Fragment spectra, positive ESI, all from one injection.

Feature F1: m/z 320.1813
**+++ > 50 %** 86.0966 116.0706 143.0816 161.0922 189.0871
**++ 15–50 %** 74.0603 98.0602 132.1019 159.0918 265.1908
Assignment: Fragments: 189.0871 C7H13N2O4+, 116.0706 C5H10NO2+. C13H26N3O6+; most likely C13H25N3O6 as [M+H]+. No structure assigned. Class: Carboxylic acids and derivatives. RT = 0.7 min.
Structure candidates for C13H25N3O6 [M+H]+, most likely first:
  Ser-Thr-Ile, CCC(C)C(NC(=O)C(NC(=O)C(N)CO)C(C)O)C(=O)O, p=0.11
  Ser-Thr-Leu, CC(C)CC(NC(=O)C(NC(=O)C(N)CO)C(C)O)C(=O)O, p=0.09
  other, p=0.80

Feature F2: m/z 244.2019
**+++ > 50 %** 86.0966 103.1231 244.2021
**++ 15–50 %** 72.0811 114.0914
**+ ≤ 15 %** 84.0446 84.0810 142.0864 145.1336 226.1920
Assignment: Assigned ions: 103.1231 C5H15N2+, 86.0966 C5H12N+. C12H26N3O2+; most likely C12H25N3O2 as [M+H]+. No structure assigned. Class: Carboxylic acids and derivatives. RT = 0.6 min.
Structure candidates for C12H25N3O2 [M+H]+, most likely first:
  CC(=O)NC(C(=O)NCCCCCN)C(C)C (in silico), p=0.21
  other, p=0.79

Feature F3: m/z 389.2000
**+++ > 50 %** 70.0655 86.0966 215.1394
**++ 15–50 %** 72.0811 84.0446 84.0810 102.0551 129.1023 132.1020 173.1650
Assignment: Fragments: 215.1394 C10H19N2O3+, 86.0966 C5H12N+, 70.0655 C4H8N+. C16H29N4O7+; most likely C16H28N4O7 as [M+H]+. No structure assigned. RT = 0.6 min.
Structure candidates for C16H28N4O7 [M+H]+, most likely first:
  Gln-Glu-Ile, CCC(C)C(NC(=O)C(CCC(=O)O)NC(=O)C(N)CCC(N)=O)C(=O)O, p=0.06
  Glu-Gln-Ile, CCC(C)C(NC(=O)C(CCC(N)=O)NC(=O)C(N)CCC(=O)O)C(=O)O, p=0.04
  other, p=0.90

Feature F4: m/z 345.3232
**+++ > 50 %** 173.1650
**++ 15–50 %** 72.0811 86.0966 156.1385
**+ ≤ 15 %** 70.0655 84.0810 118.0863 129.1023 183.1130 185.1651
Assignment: Peaks explained: 173.1650 C9H21N2O+, 156.1385 C9H18NO+, 86.0966 C5H12N+, 72.0811 C4H10N+. Ion formula C18H41N4O2+; adduct and structure open. RT = 0.6 min

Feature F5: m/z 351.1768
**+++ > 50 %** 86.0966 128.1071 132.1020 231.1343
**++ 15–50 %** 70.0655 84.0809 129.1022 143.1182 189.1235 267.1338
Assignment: Fragment formulas: 267.1338 C13H19N2O4+, 231.1343 C10H19N2O4+, 189.1235 C8H17N2O3+, 132.1020 C6H14NO2+, 128.1071 C7H14NO+, 86.0966 C5H12N+. C14H27N2O8+; most likely C14H26N2O8 as [M+H]+. No structure assigned. Class: Carboxylic acids and derivatives. RT = 0.7 min

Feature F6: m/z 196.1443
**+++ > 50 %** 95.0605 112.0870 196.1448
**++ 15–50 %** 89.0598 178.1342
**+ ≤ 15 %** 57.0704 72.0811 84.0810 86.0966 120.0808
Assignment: Main product ions: 112.0870 C5H10N3+, 95.0605 C5H7N2+. Ion formula C10H18N3O+; adduct and structure open. Class: Fatty Acyls. RT = 0.6 min

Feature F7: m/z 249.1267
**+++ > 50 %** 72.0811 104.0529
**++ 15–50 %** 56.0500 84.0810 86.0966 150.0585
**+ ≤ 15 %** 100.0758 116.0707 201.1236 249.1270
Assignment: Diagnostic: 72.0811 valine immonium. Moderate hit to met-val, C(CC(N)C(=O)NC(C(=O)O)C(C)C)SC; C10H20N2O3S as [M+H]+. The formula is firmer than the structure. Ambiguous: CSCCC(NC(=O)C(N)C(C)C)C(=O)O fits too. (Organic acids and derivatives > Carboxylic acids and derivatives). RT = 0.6 min

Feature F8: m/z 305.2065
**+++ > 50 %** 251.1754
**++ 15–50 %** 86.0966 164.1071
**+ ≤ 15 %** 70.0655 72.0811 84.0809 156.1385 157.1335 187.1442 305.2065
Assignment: Assigned ions: 251.1754 C14H23N2O2+, 187.1442 C9H19N2O2+, 164.1071 C10H14NO+, 156.1385 C9H18NO+, 86.0966 C5H12N+, 84.0809 C5H10N+. Level 4: C14H28N2O5 | [M+H]+. RT = 0.6 min

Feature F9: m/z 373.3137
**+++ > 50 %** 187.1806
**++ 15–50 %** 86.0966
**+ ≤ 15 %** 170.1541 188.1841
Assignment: Not annotated. RT = 0.7 min

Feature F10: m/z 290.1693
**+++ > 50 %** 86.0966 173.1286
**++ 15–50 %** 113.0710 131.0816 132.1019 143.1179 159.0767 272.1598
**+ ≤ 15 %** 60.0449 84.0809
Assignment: Fragments: 173.1286 C8H17N2O2+, 131.0816 C5H11N2O2+, 86.0966 C5H12N+. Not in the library, but it fragments like Ser-Ile (CCC(C)C(NC(=O)C(N)CO)C(=O)O) offset by +71.0371 = +C3H5NO. That gives C12H23N3O5 ([M+H]+). The scaffold is a hypothesis. RT = 0.6 min

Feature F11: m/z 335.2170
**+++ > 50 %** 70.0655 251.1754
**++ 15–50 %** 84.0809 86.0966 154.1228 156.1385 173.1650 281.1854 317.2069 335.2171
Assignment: C15H31N2O6+; most likely C15H30N2O6 as [M+H]+. No structure assigned. RT = 0.5 min.
Structure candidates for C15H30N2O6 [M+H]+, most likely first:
  CCCC(=O)NCCCCCNCC(=O)C(O)C(O)C(O)CO (in silico), p=0.11
  other, p=0.89

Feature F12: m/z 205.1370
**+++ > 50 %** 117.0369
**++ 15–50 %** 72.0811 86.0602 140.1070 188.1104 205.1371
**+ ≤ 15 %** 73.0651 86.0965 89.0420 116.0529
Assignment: Main product ions: 188.1104 C9H18NOS+, 140.1070 C8H14NO+, 117.0369 C5H9OS+, 116.0529 C5H10NS+, 86.0602 C4H8NO+, 72.0811 C4H10N+. Ion formula C9H21N2OS+; adduct and structure open. Class: Carboximidic acids and derivatives. RT = 0.6 min

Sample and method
Organism or sample type: Homo sapiens
Acquired on: Q Exactive
Sample: material: feces; extract: ethanol-water (9:1); method: C18 positive ESI, Q Exactive; clinical group: healthy
Data set: Amerindians UrbanizationGradient
